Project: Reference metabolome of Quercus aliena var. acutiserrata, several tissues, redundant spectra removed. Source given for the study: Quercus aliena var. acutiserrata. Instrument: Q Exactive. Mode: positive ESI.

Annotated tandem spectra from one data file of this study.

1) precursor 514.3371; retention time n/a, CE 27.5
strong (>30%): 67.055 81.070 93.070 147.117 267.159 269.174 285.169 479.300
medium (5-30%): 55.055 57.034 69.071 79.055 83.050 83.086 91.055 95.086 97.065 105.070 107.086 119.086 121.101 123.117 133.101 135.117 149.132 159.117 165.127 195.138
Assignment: Ion C27H48NO8+, likely [M+NH4]+ of C27H44O8; structure open. (p = 0.95).
Fragment ions: 55.055: C4H7+ | 57.034: C3H5O+ | 67.055: C5H7+ | 69.071: C5H9+ | 79.055: C6H7+ | 81.070: C6H9+ | 83.050: C5H7O+ | 83.086: C6H11+ | 91.055: C7H7+ | 93.070: C7H9+ | 95.086: C7H11+ | 97.065: C6H9O+ | 105.070: C8H9+ | 107.086: C8H11+ | 119.086: C9H11+ | 121.101: C9H13+ | 123.117: C9H15+ | 133.101: C10H13+ | 135.117: C10H15+ | 147.117: C11H15+ | 149.132: C11H17+ | 159.117: C12H15+ | 165.127: C11H17O+ | 195.138: C12H19O2+ | 267.159: C15H23O4+ | 269.174: C15H25O4+ | 285.169: C15H25O5+ | 479.300: C27H43O7+ (H2O + NH3 lost)

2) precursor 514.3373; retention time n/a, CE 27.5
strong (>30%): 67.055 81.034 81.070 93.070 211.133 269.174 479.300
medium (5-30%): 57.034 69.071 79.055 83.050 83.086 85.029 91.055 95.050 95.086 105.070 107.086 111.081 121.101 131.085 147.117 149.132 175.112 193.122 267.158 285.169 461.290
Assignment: Ion C27H48NO8+, likely [M+NH4]+ of C27H44O8; structure open. (p = 0.97).
Fragment ions: 57.034: C3H5O+ | 67.055: C5H7+ | 69.071: C5H9+ | 79.055: C6H7+ | 81.034: C5H5O+ | 81.070: C6H9+ | 83.050: C5H7O+ | 83.086: C6H11+ | 85.029: C4H5O2+ | 91.055: C7H7+ | 93.070: C7H9+ | 95.050: C6H7O+ | 95.086: C7H11+ | 105.070: C8H9+ | 107.086: C8H11+ | 111.081: C7H11O+ | 121.101: C9H13+ | 131.085: C10H11+ | 147.117: C11H15+ | 149.132: C11H17+ | 175.112: C12H15O+ | 193.122: C12H17O2+ | 211.133: C12H19O3+ | 269.174: C15H25O4+ | 285.169: C15H25O5+ | 461.290: C27H41O6+ (2 H2O + NH3 lost) | 479.300: C27H43O7+ (H2O + NH3 lost)

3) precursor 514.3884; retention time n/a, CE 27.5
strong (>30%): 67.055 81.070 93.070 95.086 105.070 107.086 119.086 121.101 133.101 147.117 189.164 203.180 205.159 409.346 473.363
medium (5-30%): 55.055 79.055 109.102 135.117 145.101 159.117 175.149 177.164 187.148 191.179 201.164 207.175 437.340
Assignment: The ion is C32H52NO4+. (p = 0.99).
Fragment ions: 55.055: C4H7+ | 67.055: C5H7+ | 79.055: C6H7+ | 81.070: C6H9+ | 93.070: C7H9+ | 95.086: C7H11+ | 105.070: C8H9+ | 107.086: C8H11+ | 109.102: C8H13+ | 119.086: C9H11+ | 121.101: C9H13+ | 133.101: C10H13+ | 135.117: C10H15+ | 145.101: C11H13+ | 147.117: C11H15+ | 159.117: C12H15+ | 175.149: C13H19+ | 177.164: C13H21+ | 187.148: C14H19+ | 189.164: C14H21+ | 191.179: C14H23+ | 201.164: C15H21+ | 203.180: C15H23+ | 205.159: C14H21O+ | 207.175: C14H23O+ | 409.346: C29H45O+ (C3H7NO3 lost) | 473.363: C30H49O4+ (C2H3N lost)

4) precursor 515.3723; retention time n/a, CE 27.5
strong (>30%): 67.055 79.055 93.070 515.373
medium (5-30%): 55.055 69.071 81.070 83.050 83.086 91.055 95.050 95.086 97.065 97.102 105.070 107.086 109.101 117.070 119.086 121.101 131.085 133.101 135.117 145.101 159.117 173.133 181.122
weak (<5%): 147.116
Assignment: The ion is C32H51O5+. (p = 0.99).
Fragment ions: 55.055: C4H7+ | 67.055: C5H7+ | 69.071: C5H9+ | 79.055: C6H7+ | 81.070: C6H9+ | 83.050: C5H7O+ | 83.086: C6H11+ | 91.055: C7H7+ | 93.070: C7H9+ | 95.050: C6H7O+ | 95.086: C7H11+ | 97.065: C6H9O+ | 97.102: C7H13+ | 105.070: C8H9+ | 107.086: C8H11+ | 109.101: C8H13+ | 117.070: C9H9+ | 119.086: C9H11+ | 121.101: C9H13+ | 131.085: C10H11+ | 133.101: C10H13+ | 135.117: C10H15+ | 145.101: C11H13+ | 147.116: C11H15+ | 159.117: C12H15+ | 173.133: C13H17+ | 181.122: C11H17O2+ | 515.373: precursor

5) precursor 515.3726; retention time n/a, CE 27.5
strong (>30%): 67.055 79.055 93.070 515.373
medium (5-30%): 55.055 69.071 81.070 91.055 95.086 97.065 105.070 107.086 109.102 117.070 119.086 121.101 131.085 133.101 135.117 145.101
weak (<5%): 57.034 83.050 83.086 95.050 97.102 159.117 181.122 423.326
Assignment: The ion is C32H51O5+. (p = 0.99).
Fragment ions: 55.055: C4H7+ | 57.034: C3H5O+ | 67.055: C5H7+ | 69.071: C5H9+ | 79.055: C6H7+ | 81.070: C6H9+ | 83.050: C5H7O+ | 83.086: C6H11+ | 91.055: C7H7+ | 93.070: C7H9+ | 95.050: C6H7O+ | 95.086: C7H11+ | 97.065: C6H9O+ | 97.102: C7H13+ | 105.070: C8H9+ | 107.086: C8H11+ | 109.102: C8H13+ | 117.070: C9H9+ | 119.086: C9H11+ | 121.101: C9H13+ | 131.085: C10H11+ | 133.101: C10H13+ | 135.117: C10H15+ | 145.101: C11H13+ | 159.117: C12H15+ | 181.122: C11H17O2+ | 423.326: C29H43O2+ (C3H8O3 lost) | 515.373: precursor

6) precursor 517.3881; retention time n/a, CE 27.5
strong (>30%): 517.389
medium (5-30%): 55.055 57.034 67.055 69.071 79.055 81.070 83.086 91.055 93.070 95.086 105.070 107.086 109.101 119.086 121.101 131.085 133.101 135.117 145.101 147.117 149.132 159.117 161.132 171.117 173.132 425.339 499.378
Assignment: The ion is C32H53O5+. (p = 0.98).
Fragment ions: 55.055: C4H7+ | 57.034: C3H5O+ | 67.055: C5H7+ | 69.071: C5H9+ | 79.055: C6H7+ | 81.070: C6H9+ | 83.086: C6H11+ | 91.055: C7H7+ | 93.070: C7H9+ | 95.086: C7H11+ | 105.070: C8H9+ | 107.086: C8H11+ | 109.101: C8H13+ | 119.086: C9H11+ | 121.101: C9H13+ | 131.085: C10H11+ | 133.101: C10H13+ | 135.117: C10H15+ | 145.101: C11H13+ | 147.117: C11H15+ | 149.132: C11H17+ | 159.117: C12H15+ | 161.132: C12H17+ | 171.117: C13H15+ | 173.132: C13H17+ | 499.378: C32H51O4+ (H2O lost) | 517.389: precursor

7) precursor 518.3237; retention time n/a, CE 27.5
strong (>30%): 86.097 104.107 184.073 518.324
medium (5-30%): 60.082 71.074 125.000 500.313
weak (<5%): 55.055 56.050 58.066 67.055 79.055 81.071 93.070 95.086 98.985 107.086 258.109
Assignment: LPC 18:3, C26H48NO7P, [M+H]+; lysophosphatidylcholine by its class-specific fragments.
Fragment ions: 60.082: C3H10N+ | 86.097: C5H12N+ | 104.107: C5H14NO+ | 125.000: C2H6O4P+ | 184.073: C5H15NO4P+ | 500.313: C26H47NO6P+ (H2O lost) | 518.324: precursor

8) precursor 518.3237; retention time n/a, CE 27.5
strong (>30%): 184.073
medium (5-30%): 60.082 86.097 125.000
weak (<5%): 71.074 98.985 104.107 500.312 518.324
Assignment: Lipid: LPC 18:3 (C26H48NO7P, [M+H]+).
Fragment ions: 60.082: C3H10N+ | 86.097: C5H12N+ | 125.000: C2H6O4P+ | 184.073: C5H15NO4P+ | 518.324: precursor

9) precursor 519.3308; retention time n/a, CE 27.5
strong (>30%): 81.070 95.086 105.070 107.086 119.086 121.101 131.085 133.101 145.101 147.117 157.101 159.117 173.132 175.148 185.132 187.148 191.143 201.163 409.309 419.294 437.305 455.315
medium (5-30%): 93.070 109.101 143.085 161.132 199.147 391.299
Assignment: Ion C30H47O7+, likely [M+H]+ of C30H46O7; structure open. Likely class: Prenol lipids. (p = 0.93).
Fragment ions: 81.070: C6H9+ | 93.070: C7H9+ | 95.086: C7H11+ | 105.070: C8H9+ | 107.086: C8H11+ | 109.101: C8H13+ | 119.086: C9H11+ | 121.101: C9H13+ | 131.085: C10H11+ | 133.101: C10H13+ | 143.085: C11H11+ | 145.101: C11H13+ | 147.117: C11H15+ | 157.101: C12H13+ | 159.117: C12H15+ | 161.132: C12H17+ | 173.132: C13H17+ | 175.148: C13H19+ | 185.132: C14H17+ | 187.148: C14H19+ | 191.143: C13H19O+ | 199.147: C15H19+ | 201.163: C15H21+ | 391.299: C28H39O+ (C2H8O6 lost) | 419.294: C29H39O2+ (CH8O5 lost) | 437.305: C29H41O3+ (CH6O4 lost) | 455.315: C29H43O4+ (CH2O2 + H2O lost)

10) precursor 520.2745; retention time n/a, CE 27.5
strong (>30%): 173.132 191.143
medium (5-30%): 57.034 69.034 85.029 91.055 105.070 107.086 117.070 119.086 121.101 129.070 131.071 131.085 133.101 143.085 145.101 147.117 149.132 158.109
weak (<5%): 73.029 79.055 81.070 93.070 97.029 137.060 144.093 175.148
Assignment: The ion is C24H42NO11+. (p = 1.00).
Fragment ions: 57.034: C3H5O+ | 69.034: C4H5O+ | 73.029: C3H5O2+ | 79.055: C6H7+ | 81.070: C6H9+ | 85.029: C4H5O2+ | 91.055: C7H7+ | 93.070: C7H9+ | 97.029: C5H5O2+ | 105.070: C8H9+ | 107.086: C8H11+ | 117.070: C9H9+ | 119.086: C9H11+ | 121.101: C9H13+ | 129.070: C10H9+ | 131.071: C6H11O3+ | 131.085: C10H11+ | 133.101: C10H13+ | 137.060: C8H9O2+ | 143.085: C11H11+ | 145.101: C11H13+ | 147.117: C11H15+ | 149.132: C11H17+ | 158.109: C12H14+• | 173.132: C13H17+ | 175.148: C13H19+ | 191.143: C13H19O+

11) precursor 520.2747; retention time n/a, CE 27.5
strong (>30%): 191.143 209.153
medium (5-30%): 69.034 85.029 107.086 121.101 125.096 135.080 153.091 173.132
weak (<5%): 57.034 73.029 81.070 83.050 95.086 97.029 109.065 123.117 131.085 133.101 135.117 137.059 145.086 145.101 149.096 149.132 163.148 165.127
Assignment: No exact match. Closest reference: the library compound, CC(C=CC1(O)C(C)CC(=O)CC1(C)C)OC1OC(COC2OCC(O)C(O)C2O)C(O)C(O)C1O ([M+NH4]+ 538.2858), shifted by -18.0106 (-H2O). Ion formula C24H42NO11+. The scaffold is a hypothesis.
Fragment ions: 57.034: C3H5O+ | 69.034: C4H5O+ | 81.070: C6H9+ | 83.050: C5H7O+ | 85.029: C4H5O2+ | 95.086: C7H11+ | 97.029: C5H5O2+ | 107.086: C8H11+ | 109.065: C7H9O+ | 121.101: C9H13+ | 125.096: C8H13O+ | 133.101: C10H13+ | 135.080: C9H11O+ | 135.117: C10H15+ | 149.132: C11H17+ | 153.091: C9H13O2+ | 163.148: C12H19+ | 173.132: C13H17+ | 191.143: C13H19O+ | 209.153: C13H21O2+

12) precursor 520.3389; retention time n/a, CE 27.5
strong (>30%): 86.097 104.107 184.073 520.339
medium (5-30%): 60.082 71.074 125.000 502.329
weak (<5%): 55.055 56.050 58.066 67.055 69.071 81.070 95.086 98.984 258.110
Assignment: lysophosphatidylcholine; LPC 18:2; C26H50NO7P; [M+H]+.
Fragment ions: 60.082: C3H10N+ | 86.097: C5H12N+ | 104.107: C5H14NO+ | 125.000: C2H6O4P+ | 184.073: C5H15NO4P+ | 502.329: C26H49NO6P+ (H2O lost) | 520.339: precursor

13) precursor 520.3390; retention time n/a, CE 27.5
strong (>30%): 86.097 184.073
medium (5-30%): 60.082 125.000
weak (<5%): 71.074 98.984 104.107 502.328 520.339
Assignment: Lipid: LPC 18:2 (C26H50NO7P, [M+H]+).
Fragment ions: 60.082: C3H10N+ | 86.097: C5H12N+ | 125.000: C2H6O4P+ | 184.073: C5H15NO4P+ | 520.339: precursor

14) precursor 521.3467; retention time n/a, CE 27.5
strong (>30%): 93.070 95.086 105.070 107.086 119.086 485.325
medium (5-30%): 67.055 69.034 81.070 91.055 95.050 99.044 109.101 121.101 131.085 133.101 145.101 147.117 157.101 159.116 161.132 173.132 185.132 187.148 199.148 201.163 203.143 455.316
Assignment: Ion C30H49O7+, likely [M+H]+ of C30H48O7; structure open. Likely class: Steroids and steroid derivatives. (p = 0.96).
Candidates for C30H48O7 [M+H]+, with the chance of each: Platicodigenin, CC1(C)CCC2(C(=O)O)C(O)CC3(C)C(=CCC4C5(C)CC(O)C(O)C(CO)(CO)C5CCC43C)C2C1 44% | CC1(C)CCC2(C(=O)O)CCC3(C)C(=CCC4C5(C)CC(O)C(O)C(CO)(CO)C5CCC43C)C2C1O 7% | CC1CCC2(C(=O)O)CCC3(C)C(=CCC4C5(C)CC(O)C(O)(O)C(C)(CO)C5CCC43C)C2C1(C)O 3% | CC1CCC23CCC4(C)C5(C)CCC6C(C)(CC(O)C(O)C6(CO)CO)C5CC(O)C4(OC2=O)C3C1C 3% | something else 43%
Fragment ions: 67.055: C5H7+ | 69.034: C4H5O+ | 81.070: C6H9+ | 91.055: C7H7+ | 93.070: C7H9+ | 95.050: C6H7O+ | 95.086: C7H11+ | 99.044: C5H7O2+ | 105.070: C8H9+ | 107.086: C8H11+ | 109.101: C8H13+ | 119.086: C9H11+ | 121.101: C9H13+ | 131.085: C10H11+ | 133.101: C10H13+ | 145.101: C11H13+ | 147.117: C11H15+ | 157.101: C12H13+ | 159.116: C12H15+ | 161.132: C12H17+ | 173.132: C13H17+ | 185.132: C14H17+ | 187.148: C14H19+ | 199.148: C15H19+ | 201.163: C15H21+ | 203.143: C14H19O+ | 455.316: C29H43O4+ (CH6O3 lost) | 485.325: C30H45O5+ (2 H2O lost)

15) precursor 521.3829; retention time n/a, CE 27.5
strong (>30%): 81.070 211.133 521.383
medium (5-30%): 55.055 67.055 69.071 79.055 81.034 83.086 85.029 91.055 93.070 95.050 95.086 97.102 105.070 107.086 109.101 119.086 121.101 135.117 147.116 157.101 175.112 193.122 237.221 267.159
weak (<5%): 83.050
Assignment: The ion is C31H53O6+. (p = 0.93).
Fragment ions: 55.055: C4H7+ | 67.055: C5H7+ | 69.071: C5H9+ | 79.055: C6H7+ | 81.034: C5H5O+ | 81.070: C6H9+ | 83.050: C5H7O+ | 83.086: C6H11+ | 85.029: C4H5O2+ | 91.055: C7H7+ | 93.070: C7H9+ | 95.050: C6H7O+ | 95.086: C7H11+ | 97.102: C7H13+ | 105.070: C8H9+ | 107.086: C8H11+ | 109.101: C8H13+ | 119.086: C9H11+ | 121.101: C9H13+ | 135.117: C10H15+ | 147.116: C11H15+ | 157.101: C12H13+ | 175.112: C12H15O+ | 193.122: C12H17O2+ | 211.133: C12H19O3+ | 237.221: C16H29O+ | 267.159: C15H23O4+ | 521.383: precursor

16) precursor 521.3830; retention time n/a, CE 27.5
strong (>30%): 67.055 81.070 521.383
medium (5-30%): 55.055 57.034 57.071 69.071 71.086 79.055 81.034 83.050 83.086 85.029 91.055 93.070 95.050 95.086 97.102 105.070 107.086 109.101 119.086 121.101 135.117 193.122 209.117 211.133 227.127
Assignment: The ion is C31H53O6+. (p = 0.93).
Fragment ions: 55.055: C4H7+ | 57.034: C3H5O+ | 57.071: C4H9+ | 67.055: C5H7+ | 69.071: C5H9+ | 71.086: C5H11+ | 79.055: C6H7+ | 81.034: C5H5O+ | 81.070: C6H9+ | 83.050: C5H7O+ | 83.086: C6H11+ | 85.029: C4H5O2+ | 91.055: C7H7+ | 93.070: C7H9+ | 95.050: C6H7O+ | 95.086: C7H11+ | 97.102: C7H13+ | 105.070: C8H9+ | 107.086: C8H11+ | 109.101: C8H13+ | 119.086: C9H11+ | 121.101: C9H13+ | 135.117: C10H15+ | 193.122: C12H17O2+ | 209.117: C12H17O3+ | 211.133: C12H19O3+ | 227.127: C12H19O4+ | 521.383: precursor

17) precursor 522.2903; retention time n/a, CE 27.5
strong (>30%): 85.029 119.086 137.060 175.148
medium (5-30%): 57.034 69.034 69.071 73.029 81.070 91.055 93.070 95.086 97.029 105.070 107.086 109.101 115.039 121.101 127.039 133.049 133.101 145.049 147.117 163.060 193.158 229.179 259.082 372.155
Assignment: Ion C24H44NO11+, likely [M+NH4]+ of C24H40O11; structure open. (p = 0.96).
Fragment ions: 57.034: C3H5O+ | 69.034: C4H5O+ | 69.071: C5H9+ | 73.029: C3H5O2+ | 81.070: C6H9+ | 85.029: C4H5O2+ | 91.055: C7H7+ | 93.070: C7H9+ | 95.086: C7H11+ | 97.029: C5H5O2+ | 105.070: C8H9+ | 107.086: C8H11+ | 109.101: C8H13+ | 115.039: C5H7O3+ | 119.086: C9H11+ | 121.101: C9H13+ | 127.039: C6H7O3+ | 133.049: C5H9O4+ | 133.101: C10H13+ | 137.060: C8H9O2+ | 145.049: C6H9O4+ | 147.117: C11H15+ | 163.060: C6H11O5+ | 175.148: C13H19+ | 193.158: C13H21O+ | 229.179: C13H25O3+ | 259.082: C11H15O7+

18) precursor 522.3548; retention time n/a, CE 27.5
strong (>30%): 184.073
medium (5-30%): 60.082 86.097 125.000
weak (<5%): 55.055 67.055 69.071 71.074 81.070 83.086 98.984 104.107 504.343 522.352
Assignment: Fragments are those of a lysophosphatidylcholine. Mass fits LPC 18:1, C26H52NO7P, as [M+H]+.
Fragment ions: 60.082: C3H10N+ | 86.097: C5H12N+ | 125.000: C2H6O4P+ | 184.073: C5H15NO4P+ | 522.352: precursor

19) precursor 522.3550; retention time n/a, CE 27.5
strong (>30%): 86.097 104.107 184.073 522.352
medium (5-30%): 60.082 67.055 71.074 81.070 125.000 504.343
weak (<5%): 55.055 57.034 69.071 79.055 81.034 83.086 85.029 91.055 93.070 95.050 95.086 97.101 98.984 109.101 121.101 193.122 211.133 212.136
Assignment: Lipid: LPC 18:1 (C26H52NO7P, [M+H]+).
Fragment ions: 55.055: C4H7+ | 60.082: C3H10N+ | 67.055: C5H7+ | 69.071: C5H9+ | 81.070: C6H9+ | 83.086: C6H11+ | 86.097: C5H12N+ | 104.107: C5H14NO+ | 125.000: C2H6O4P+ | 184.073: C5H15NO4P+ | 522.352: precursor

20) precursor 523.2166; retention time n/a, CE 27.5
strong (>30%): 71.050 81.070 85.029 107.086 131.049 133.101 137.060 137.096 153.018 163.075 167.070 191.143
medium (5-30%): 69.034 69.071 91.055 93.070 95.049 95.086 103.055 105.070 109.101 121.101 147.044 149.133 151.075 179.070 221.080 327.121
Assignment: Ion C26H35O11+, likely [M+H]+ of C26H34O11; structure open. (p = 0.73).
Candidates for C26H34O11 [M+H]+, with the chance of each: CC1=CC(=O)CC(C)(C)C1C=CC(C)OC1OC(COC(=O)c2cc(O)c(O)c(O)c2)C(O)C(O)C1O 11% | something else 89%
Fragment ions: 69.034: C4H5O+ | 69.071: C5H9+ | 71.050: C4H7O+ | 81.070: C6H9+ | 85.029: C4H5O2+ | 91.055: C7H7+ | 93.070: C7H9+ | 95.049: C6H7O+ | 95.086: C7H11+ | 103.055: C8H7+ | 105.070: C8H9+ | 107.086: C8H11+ | 109.101: C8H13+ | 121.101: C9H13+ | 131.049: C9H7O+ | 133.101: C10H13+ | 137.060: C8H9O2+ | 137.096: C9H13O+ | 147.044: C9H7O2+ | 149.133: C11H17+ | 151.075: C9H11O2+ | 153.018: C7H5O4+ | 163.075: C10H11O2+ | 167.070: C9H11O3+ | 179.070: C10H11O3+ | 191.143: C13H19O+

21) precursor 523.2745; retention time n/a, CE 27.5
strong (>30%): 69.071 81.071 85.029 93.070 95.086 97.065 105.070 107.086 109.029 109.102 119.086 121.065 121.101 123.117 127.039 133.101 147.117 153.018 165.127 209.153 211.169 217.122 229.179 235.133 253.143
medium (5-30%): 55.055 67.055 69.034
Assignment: Ion C24H43O12+, likely [M+H]+ of C24H42O12; structure open. (p = 0.76).
Fragment ions: 55.055: C4H7+ | 67.055: C5H7+ | 69.034: C4H5O+ | 69.071: C5H9+ | 81.071: C6H9+ | 85.029: C4H5O2+ | 93.070: C7H9+ | 95.086: C7H11+ | 97.065: C6H9O+ | 105.070: C8H9+ | 107.086: C8H11+ | 109.029: C6H5O2+ | 109.102: C8H13+ | 119.086: C9H11+ | 121.065: C8H9O+ | 121.101: C9H13+ | 123.117: C9H15+ | 127.039: C6H7O3+ | 133.101: C10H13+ | 147.117: C11H15+ | 153.018: C7H5O4+ | 165.127: C11H17O+ | 209.153: C13H21O2+ | 211.169: C13H23O2+ | 217.122: C14H17O2+ | 229.179: C13H25O3+ | 235.133: C14H19O3+ | 253.143: C14H21O4+

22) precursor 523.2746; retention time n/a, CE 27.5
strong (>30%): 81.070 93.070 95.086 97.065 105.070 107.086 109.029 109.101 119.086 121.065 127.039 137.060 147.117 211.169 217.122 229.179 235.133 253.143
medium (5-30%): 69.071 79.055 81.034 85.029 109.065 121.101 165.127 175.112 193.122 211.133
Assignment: Ion C24H43O12+, likely [M+H]+ of C24H42O12; structure open. (p = 0.76).
Fragment ions: 69.071: C5H9+ | 79.055: C6H7+ | 81.034: C5H5O+ | 81.070: C6H9+ | 85.029: C4H5O2+ | 93.070: C7H9+ | 95.086: C7H11+ | 97.065: C6H9O+ | 105.070: C8H9+ | 107.086: C8H11+ | 109.029: C6H5O2+ | 109.065: C7H9O+ | 109.101: C8H13+ | 119.086: C9H11+ | 121.065: C8H9O+ | 121.101: C9H13+ | 127.039: C6H7O3+ | 137.060: C8H9O2+ | 147.117: C11H15+ | 165.127: C11H17O+ | 175.112: C12H15O+ | 193.122: C12H17O2+ | 211.133: C12H19O3+ | 211.169: C13H23O2+ | 217.122: C14H17O2+ | 229.179: C13H25O3+ | 235.133: C14H19O3+ | 253.143: C14H21O4+
